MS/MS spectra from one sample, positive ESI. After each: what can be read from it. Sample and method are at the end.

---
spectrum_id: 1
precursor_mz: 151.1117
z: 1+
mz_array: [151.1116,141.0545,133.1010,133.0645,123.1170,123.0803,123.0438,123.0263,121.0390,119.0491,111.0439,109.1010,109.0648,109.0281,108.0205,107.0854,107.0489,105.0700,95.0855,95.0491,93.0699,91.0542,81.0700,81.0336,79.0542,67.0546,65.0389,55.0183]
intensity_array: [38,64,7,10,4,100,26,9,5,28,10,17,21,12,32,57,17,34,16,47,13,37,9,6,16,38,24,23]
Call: The ion is C10H15O+. (p = 1.00). It comes off at 2.1 min.
Peak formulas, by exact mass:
- 55.0183 = C3H3O+ (loss of C7H12)
- 65.0389 = C5H5+ (loss of C5H10O)
- 67.0546 = C5H7+ (loss of C5H8O)
- 79.0542 = C6H7+ (loss of C4H8O)
- 81.0336 = C5H5O+ (loss of C5H10)
- 81.0700 = C6H9+ (loss of C4H6O)
- 91.0542 = C7H7+ (loss of C3H8O)
- 93.0699 = C7H9+ (loss of C3H6O)
- 95.0491 = C6H7O+ (loss of C4H8)
- 95.0855 = C7H11+ (loss of C3H4O)
- 105.0700 = C8H9+ (loss of C2H6O)
- 107.0489 = C7H7O+ (loss of C3H8)
- 107.0854 = C8H11+ (loss of C2H4O)
- 109.0648 = C7H9O+ (loss of C3H6)
- 109.1010 = C8H13+ (loss of C2H2O)
- 123.0803 = C8H11O+ (loss of C2H4)
- 123.1170 = C9H15+ (loss of CO)
- 133.1010 = C10H13+ (loss of H2O)
- 151.1116 = precursor

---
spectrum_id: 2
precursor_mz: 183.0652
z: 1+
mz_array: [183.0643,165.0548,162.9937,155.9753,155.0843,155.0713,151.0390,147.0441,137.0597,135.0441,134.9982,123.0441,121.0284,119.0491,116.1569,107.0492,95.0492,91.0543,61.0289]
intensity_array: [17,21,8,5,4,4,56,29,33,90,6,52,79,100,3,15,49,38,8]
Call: Likely formula C9H10O4 ([M+H]+, ion C9H11O4+). (p = 0.95). It comes off at 0.6 min.
Peak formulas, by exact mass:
- 61.0289 = C2H5O2+
- 91.0543 = C7H7+ (loss of C2H4O4)
- 95.0492 = C6H7O+ (loss of C3H4O3)
- 107.0492 = C7H7O+ (loss of C2H4O3)
- 119.0491 = C8H7O+ (loss of CH2O2 + H2O)
- 121.0284 = C7H5O2+ (loss of C2H6O2)
- 123.0441 = C7H7O2+ (loss of C2H4O2)
- 135.0441 = C8H7O2+ (loss of CH4O2)
- 137.0597 = C8H9O2+ (loss of CH2O2)
- 147.0441 = C9H7O2+ (loss of 2 H2O)
- 151.0390 = C8H7O3+ (loss of CH4O)
- 165.0548 = C9H9O3+ (loss of H2O)
- 183.0643 = precursor
Ranked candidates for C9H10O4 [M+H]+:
- 26% 2,3-dihydroxy-1-(2-hydroxyphenyl)propan-1-one, O=C(c1ccccc1O)C(O)CO
- 26% 2,3-dihydroxy-1-(4-hydroxyphenyl)propan-1-one, O=C(c1ccc(O)cc1)C(O)CO
- 21% Hydroxyphenyllactic acid, O=C(O)C(O)Cc1ccc(O)cc1
- 27% none of these

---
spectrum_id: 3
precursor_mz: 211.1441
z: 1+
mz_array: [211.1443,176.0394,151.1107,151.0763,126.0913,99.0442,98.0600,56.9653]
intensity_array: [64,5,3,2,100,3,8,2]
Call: The ion is C11H19N2O2+. (p = 1.00). It comes off at 1.9 min.
Peak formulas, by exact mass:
- 98.0600 = C5H8NO+
- 126.0913 = C7H12NO+ (loss of C4H7NO)
- 211.1443 = precursor
Ranked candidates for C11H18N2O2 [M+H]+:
- 13% 1-[3-(2-oxopyrrolidin-1-yl)propyl]pyrrolidin-2-one, O=C1CCCN1CCCN1CCCC1=O
- 87% none of these

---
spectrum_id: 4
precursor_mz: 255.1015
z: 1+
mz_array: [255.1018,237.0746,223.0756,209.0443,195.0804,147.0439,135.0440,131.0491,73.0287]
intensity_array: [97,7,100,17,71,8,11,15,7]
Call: The ion is C16H15O3+. (p = 1.00). It comes off at 1.4 min.
Peak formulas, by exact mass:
- 73.0287 = C3H5O2+
- 131.0491 = C9H7O+
- 135.0440 = C8H7O2+
- 147.0439 = C9H7O2+
- 195.0804 = C14H11O+ (loss of C2H4O2)
- 223.0756 = C15H11O2+ (loss of CH4O)
- 255.1018 = precursor

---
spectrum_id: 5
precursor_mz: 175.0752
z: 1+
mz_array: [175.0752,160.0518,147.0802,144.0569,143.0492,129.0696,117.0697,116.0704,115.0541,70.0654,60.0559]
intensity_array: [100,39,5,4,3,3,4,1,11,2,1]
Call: The ion is C11H11O2+. (p = 1.00). It comes off at 2.1 min.
Peak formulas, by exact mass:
- 115.0541 = C9H7+ (loss of C2H4O2)
- 117.0697 = C9H9+ (loss of C2H2O2)
- 129.0696 = C10H9+ (loss of CH2O2)
- 143.0492 = C10H7O+ (loss of CH4O)
- 144.0569 = C10H8O+•
- 147.0802 = C10H11O+ (loss of CO)
- 160.0518 = C10H8O2+•
- 175.0752 = precursor

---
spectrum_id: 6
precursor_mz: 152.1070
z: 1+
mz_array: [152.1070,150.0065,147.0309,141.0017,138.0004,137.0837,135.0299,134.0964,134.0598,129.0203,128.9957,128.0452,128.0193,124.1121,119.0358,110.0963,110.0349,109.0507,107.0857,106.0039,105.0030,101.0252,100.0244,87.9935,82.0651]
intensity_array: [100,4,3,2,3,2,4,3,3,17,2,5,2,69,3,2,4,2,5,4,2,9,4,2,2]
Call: The ion is C9H14NO+. (p = 0.95). It comes off at 0.4 min.
Peak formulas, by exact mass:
- 107.0857 = C8H11+ (loss of CH3NO)
- 124.1121 = C8H14N+ (loss of CO)
- 134.0964 = C9H12N+ (loss of H2O)
- 152.1070 = precursor

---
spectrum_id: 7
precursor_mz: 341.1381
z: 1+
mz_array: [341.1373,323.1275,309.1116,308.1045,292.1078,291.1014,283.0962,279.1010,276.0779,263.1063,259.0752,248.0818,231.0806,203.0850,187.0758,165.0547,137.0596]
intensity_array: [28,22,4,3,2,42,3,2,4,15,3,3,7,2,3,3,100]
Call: The ion is C20H21O5+. (p = 1.00). It comes off at 2.4 min.
Peak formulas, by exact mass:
- 137.0596 = C8H9O2+
- 231.0806 = C17H11O+
- 263.1063 = C18H15O2+ (loss of C2H6O3)
- 291.1014 = C19H15O3+ (loss of CH6O2)
- 323.1275 = C20H19O4+ (loss of H2O)
- 341.1373 = precursor

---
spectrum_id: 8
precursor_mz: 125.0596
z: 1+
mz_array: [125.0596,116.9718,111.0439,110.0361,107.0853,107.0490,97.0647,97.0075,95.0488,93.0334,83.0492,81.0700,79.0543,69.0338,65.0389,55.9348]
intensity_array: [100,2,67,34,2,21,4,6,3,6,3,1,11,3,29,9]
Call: The ion is C7H9O2+. Possibly formed in the source. (p = 1.00). It comes off at 2.0 min.
Peak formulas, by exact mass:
- 65.0389 = C5H5+ (loss of C2H4O2)
- 69.0338 = C4H5O+ (loss of C3H4O)
- 79.0543 = C6H7+ (loss of CH2O2)
- 93.0334 = C6H5O+ (loss of CH4O)
- 97.0647 = C6H9O+ (loss of CO)
- 107.0490 = C7H7O+ (loss of H2O)
- 110.0361 = C6H6O2+•
- 111.0439 = C6H7O2+ (loss of CH2)
- 125.0596 = precursor

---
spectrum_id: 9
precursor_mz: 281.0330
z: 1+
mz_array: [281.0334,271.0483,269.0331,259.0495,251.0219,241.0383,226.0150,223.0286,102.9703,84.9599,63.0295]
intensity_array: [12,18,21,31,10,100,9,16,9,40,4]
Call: No confident match or formula. It comes off at 2.1 min.

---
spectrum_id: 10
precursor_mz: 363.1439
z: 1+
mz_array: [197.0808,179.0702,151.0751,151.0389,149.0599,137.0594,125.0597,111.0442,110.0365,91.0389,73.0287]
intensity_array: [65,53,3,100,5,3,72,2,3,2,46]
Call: Ion formula probably C19H23O7+. (p = 0.87). It comes off at 2.6 min.
Peak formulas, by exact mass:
- 73.0287 = C3H5O2+
- 125.0597 = C7H9O2+
- 149.0599 = C9H9O2+
- 151.0389 = C8H7O3+
- 179.0702 = C10H11O3+
- 197.0808 = C10H13O4+

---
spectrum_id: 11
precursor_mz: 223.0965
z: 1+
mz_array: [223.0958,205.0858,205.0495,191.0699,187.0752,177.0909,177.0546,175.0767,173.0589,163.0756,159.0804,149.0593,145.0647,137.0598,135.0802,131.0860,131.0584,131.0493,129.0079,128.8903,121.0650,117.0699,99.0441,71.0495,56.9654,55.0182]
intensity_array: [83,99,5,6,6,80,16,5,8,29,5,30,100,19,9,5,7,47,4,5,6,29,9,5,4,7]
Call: Likely formula C12H14O4 ([M+H]+, ion C12H15O4+). (p = 0.88). It comes off at 2.5 min.
Peak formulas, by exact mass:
- 55.0182 = C3H3O+
- 71.0495 = C4H7O+
- 99.0441 = C5H7O2+
- 117.0699 = C9H9+
- 121.0650 = C8H9O+
- 131.0493 = C9H7O+ (loss of C3H8O3)
- 131.0860 = C10H11+ (loss of C2H4O4)
- 135.0802 = C9H11O+ (loss of C3H4O3)
- 137.0598 = C8H9O2+ (loss of C4H6O2)
- 145.0647 = C10H9O+ (loss of C2H6O3)
- 149.0593 = C9H9O2+ (loss of C3H6O2)
- 159.0804 = C11H11O+ (loss of CH2O2 + H2O)
- 163.0756 = C10H11O2+ (loss of C2H4O2)
- 173.0589 = C11H9O2+ (loss of CH6O2)
- 177.0546 = C10H9O3+ (loss of C2H6O)
- 177.0909 = C11H13O2+ (loss of CH2O2)
- 187.0752 = C12H11O2+ (loss of 2 H2O)
- 191.0699 = C11H11O3+ (loss of CH4O)
- 205.0858 = C12H13O3+ (loss of H2O)
- 223.0958 = precursor

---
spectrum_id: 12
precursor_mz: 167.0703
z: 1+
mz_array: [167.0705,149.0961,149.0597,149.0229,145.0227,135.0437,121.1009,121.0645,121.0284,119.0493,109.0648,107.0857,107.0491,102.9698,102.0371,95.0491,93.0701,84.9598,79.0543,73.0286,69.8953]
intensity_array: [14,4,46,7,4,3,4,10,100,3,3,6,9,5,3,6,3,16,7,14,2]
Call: The ion is C9H11O3+. Likely class: Organooxygen compounds. (p = 1.00). It comes off at 1.7 min.
Peak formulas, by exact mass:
- 73.0286 = C3H5O2+ (loss of C6H6O)
- 79.0543 = C6H7+ (loss of C3H4O3)
- 95.0491 = C6H7O+ (loss of C3H4O2)
- 107.0491 = C7H7O+ (loss of C2H4O2)
- 121.0284 = C7H5O2+ (loss of C2H6O)
- 121.0645 = C8H9O+ (loss of CH2O2)
- 149.0597 = C9H9O2+ (loss of H2O)
- 167.0705 = precursor

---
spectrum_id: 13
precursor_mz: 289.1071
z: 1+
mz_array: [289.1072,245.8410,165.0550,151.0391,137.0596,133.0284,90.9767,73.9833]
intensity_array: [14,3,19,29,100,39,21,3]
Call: Likely formula C16H16O5 ([M+H]+, ion C16H17O5+). Likely class: Stilbenes. (p = 0.98). It comes off at 2.2 min.
Peak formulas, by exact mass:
- 133.0284 = C8H5O2+
- 137.0596 = C8H9O2+
- 151.0391 = C8H7O3+
- 165.0550 = C9H9O3+
- 289.1072 = precursor
Ranked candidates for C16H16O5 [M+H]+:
- 12% 1,2-bis(4-hydroxy-3-methoxyphenyl)ethanone, COc1cc(CC(=O)c2ccc(O)c(OC)c2)ccc1O
- 3% COc1ccc(C(=O)Cc2ccc(O)c(OC)c2)c(O)c1
- 85% none of these

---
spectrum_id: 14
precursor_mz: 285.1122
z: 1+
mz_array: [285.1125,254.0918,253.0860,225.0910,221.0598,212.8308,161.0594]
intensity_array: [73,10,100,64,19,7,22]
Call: The ion is C17H17O4+. (p = 1.00). It comes off at 1.6 min.
Peak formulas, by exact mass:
- 161.0594 = C10H9O2+
- 221.0598 = C15H9O2+ (loss of C2H8O2)
- 225.0910 = C15H13O2+ (loss of C2H4O2)
- 253.0860 = C16H13O3+ (loss of CH4O)
- 285.1125 = precursor

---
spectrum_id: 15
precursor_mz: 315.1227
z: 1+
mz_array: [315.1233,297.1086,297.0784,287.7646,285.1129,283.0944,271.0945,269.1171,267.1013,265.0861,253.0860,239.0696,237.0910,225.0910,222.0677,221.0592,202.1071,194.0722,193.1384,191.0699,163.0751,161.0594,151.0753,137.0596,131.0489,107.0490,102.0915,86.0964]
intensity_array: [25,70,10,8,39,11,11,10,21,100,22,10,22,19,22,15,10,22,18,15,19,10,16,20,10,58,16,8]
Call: The ion is C18H19O5+. (p = 1.00). It comes off at 2.5 min.
Peak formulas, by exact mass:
- 107.0490 = C7H7O+
- 131.0489 = C9H7O+
- 137.0596 = C8H9O2+
- 151.0753 = C9H11O2+
- 161.0594 = C10H9O2+
- 163.0751 = C10H11O2+
- 191.0699 = C11H11O3+
- 194.0722 = C14H10O+•
- 221.0592 = C15H9O2+ (loss of C3H10O3)
- 222.0677 = C15H10O2+•
- 225.0910 = C15H13O2+ (loss of C3H6O3)
- 237.0910 = C16H13O2+ (loss of C2H6O3)
- 239.0696 = C15H11O3+ (loss of C3H8O2)
- 253.0860 = C16H13O3+ (loss of C2H6O2)
- 265.0861 = C17H13O3+ (loss of CH6O2)
- 267.1013 = C17H15O3+ (loss of CH4O2)
- 269.1171 = C17H17O3+ (loss of CH2O2)
- 285.1129 = C17H17O4+ (loss of CH2O)
- 315.1233 = precursor

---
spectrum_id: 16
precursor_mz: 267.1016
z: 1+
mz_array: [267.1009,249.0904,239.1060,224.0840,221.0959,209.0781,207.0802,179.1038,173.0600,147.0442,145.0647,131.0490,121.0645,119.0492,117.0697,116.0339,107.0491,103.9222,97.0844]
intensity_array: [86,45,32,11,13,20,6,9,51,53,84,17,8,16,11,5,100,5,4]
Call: The ion is C17H15O3+. (p = 1.00). It comes off at 2.3 min.
Peak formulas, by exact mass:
- 107.0491 = C7H7O+
- 117.0697 = C9H9+
- 119.0492 = C8H7O+
- 121.0645 = C8H9O+
- 131.0490 = C9H7O+
- 145.0647 = C10H9O+
- 147.0442 = C9H7O2+
- 173.0600 = C11H9O2+ (loss of C6H6O)
- 207.0802 = C15H11O+ (loss of C2H4O2)
- 221.0959 = C16H13O+ (loss of CH2O2)
- 224.0840 = C15H12O2+•
- 239.1060 = C16H15O2+ (loss of CO)
- 249.0904 = C17H13O2+ (loss of H2O)
- 267.1009 = precursor

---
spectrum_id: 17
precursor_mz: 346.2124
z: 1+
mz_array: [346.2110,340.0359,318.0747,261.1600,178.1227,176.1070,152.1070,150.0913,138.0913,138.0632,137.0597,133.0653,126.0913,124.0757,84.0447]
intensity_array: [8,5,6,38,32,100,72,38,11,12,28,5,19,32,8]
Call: Ion formula probably C19H28N3O3+. (p = 0.60). It comes off at 2.5 min.
Peak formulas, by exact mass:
- 84.0447 = C4H6NO+
- 124.0757 = C7H10NO+
- 126.0913 = C7H12NO+
- 133.0653 = C9H9O+
- 137.0597 = C8H9O2+
- 138.0913 = C8H12NO+
- 150.0913 = C9H12NO+
- 152.1070 = C9H14NO+
- 176.1070 = C11H14NO+
- 178.1227 = C11H16NO+
- 261.1600 = C15H21N2O2+ (loss of C4H7NO)
- 346.2110 = precursor

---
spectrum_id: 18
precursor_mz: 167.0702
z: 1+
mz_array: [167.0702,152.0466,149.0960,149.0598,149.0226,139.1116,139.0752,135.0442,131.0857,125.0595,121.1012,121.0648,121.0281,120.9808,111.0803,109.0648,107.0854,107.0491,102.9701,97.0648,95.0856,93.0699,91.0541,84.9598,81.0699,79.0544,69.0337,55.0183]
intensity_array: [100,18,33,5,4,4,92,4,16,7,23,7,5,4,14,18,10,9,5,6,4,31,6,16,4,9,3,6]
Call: The ion is C9H11O3+. (p = 1.00). It comes off at 2.2 min.
Peak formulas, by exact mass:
- 55.0183 = C3H3O+
- 79.0544 = C6H7+ (loss of C3H4O3)
- 91.0541 = C7H7+ (loss of C2H4O3)
- 93.0699 = C7H9+ (loss of C2H2O3)
- 95.0856 = C7H11+ (loss of C2O3)
- 97.0648 = C6H9O+ (loss of C3H2O2)
- 107.0491 = C7H7O+ (loss of C2H4O2)
- 109.0648 = C7H9O+ (loss of C2H2O2)
- 111.0803 = C7H11O+ (loss of C2O2)
- 121.0281 = C7H5O2+ (loss of C2H6O)
- 121.0648 = C8H9O+ (loss of CH2O2)
- 125.0595 = C7H9O2+ (loss of C2H2O)
- 135.0442 = C8H7O2+ (loss of CH4O)
- 139.0752 = C8H11O2+ (loss of CO)
- 149.0598 = C9H9O2+ (loss of H2O)
- 152.0466 = C8H8O3+•
- 167.0702 = precursor

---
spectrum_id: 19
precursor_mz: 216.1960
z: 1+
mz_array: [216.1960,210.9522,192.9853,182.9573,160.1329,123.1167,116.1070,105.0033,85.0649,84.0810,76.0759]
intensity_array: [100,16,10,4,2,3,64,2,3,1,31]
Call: Likely formula C12H25NO2 ([M+H]+, ion C12H26NO2+). (p = 0.97). It comes off at 0.5 min.
Peak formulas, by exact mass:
- 76.0759 = C3H10NO+
- 85.0649 = C5H9O+
- 116.1070 = C6H14NO+
- 123.1167 = C9H15+ (loss of C3H11NO2)
- 216.1960 = precursor
Ranked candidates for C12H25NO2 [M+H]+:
- 30% 1-(2-hydroxypropyl)-2,2,6,6-tetramethylpiperidin-4-ol, CC(O)CN1C(C)(C)CC(O)CC1(C)C
- 8% 1-(3-hydroxypropyl)-2,2,6,6-tetramethylpiperidin-4-ol, CC1(C)CC(O)CC(C)(C)N1CCCO (in silico)
- 4% 1-(2-methoxyethyl)-2,2,6,6-tetramethylpiperidin-4-ol, COCCN1C(C)(C)CC(O)CC1(C)C
- 58% none of these

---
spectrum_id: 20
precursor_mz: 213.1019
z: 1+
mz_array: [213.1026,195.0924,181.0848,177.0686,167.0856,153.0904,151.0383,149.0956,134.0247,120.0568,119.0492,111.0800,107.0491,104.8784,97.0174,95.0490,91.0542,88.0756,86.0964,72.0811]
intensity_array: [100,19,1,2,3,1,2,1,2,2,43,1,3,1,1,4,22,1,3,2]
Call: Likely formula C13H12N2O ([M+H]+, ion C13H13N2O+). (p = 0.91). It comes off at 2.6 min.
Peak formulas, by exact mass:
- 91.0542 = C7H7+
- 95.0490 = C6H7O+
- 107.0491 = C7H7O+
- 119.0492 = C8H7O+ (loss of C5H6N2)
- 195.0924 = C13H11N2+ (loss of H2O)
- 213.1026 = precursor

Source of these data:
Source given for the study: environmental samples
Instrument: Q Exactive
Study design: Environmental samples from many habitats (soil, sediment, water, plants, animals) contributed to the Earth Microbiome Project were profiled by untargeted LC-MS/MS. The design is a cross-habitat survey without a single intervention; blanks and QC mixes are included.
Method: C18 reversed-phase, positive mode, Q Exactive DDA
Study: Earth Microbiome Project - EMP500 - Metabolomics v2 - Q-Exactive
